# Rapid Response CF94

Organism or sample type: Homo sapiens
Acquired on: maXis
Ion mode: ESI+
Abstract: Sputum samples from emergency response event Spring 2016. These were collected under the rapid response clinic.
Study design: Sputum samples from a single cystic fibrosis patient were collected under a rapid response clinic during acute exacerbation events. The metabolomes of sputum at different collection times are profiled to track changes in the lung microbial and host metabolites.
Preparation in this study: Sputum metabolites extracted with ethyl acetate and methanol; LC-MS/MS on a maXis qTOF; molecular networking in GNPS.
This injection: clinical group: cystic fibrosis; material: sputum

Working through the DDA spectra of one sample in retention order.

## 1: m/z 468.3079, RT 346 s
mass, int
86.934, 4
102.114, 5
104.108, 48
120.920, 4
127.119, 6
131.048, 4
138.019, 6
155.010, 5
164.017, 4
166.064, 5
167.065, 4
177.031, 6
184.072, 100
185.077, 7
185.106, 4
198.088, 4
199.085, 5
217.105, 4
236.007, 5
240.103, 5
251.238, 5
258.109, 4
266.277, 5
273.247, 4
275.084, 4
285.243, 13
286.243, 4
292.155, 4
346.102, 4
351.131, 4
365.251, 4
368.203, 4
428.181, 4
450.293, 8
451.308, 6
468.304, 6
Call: The ion is C22H47NO7P+. Class: Glycerophospholipids. (p = 0.99).
Peak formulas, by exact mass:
  104.108: C5H14NO+
  138.019: C6H4NO3+
  155.010: C3H8O5P+
  166.064: C5H13NO3P+
  177.031: C6H10O4P+
  251.238: C17H31O+
  258.109: C8H21NO6P+
  285.243: C17H33O3+
  468.304: C22H47NO7P+ (precursor)

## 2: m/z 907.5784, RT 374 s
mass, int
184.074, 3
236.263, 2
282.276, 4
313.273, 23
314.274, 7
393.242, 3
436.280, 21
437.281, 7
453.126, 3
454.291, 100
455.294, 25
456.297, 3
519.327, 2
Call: The ion is C42H89N2O14P2+. (p = 1.00).
Peak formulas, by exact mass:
  313.273: C19H37O3+
  436.280: C21H43NO6P+
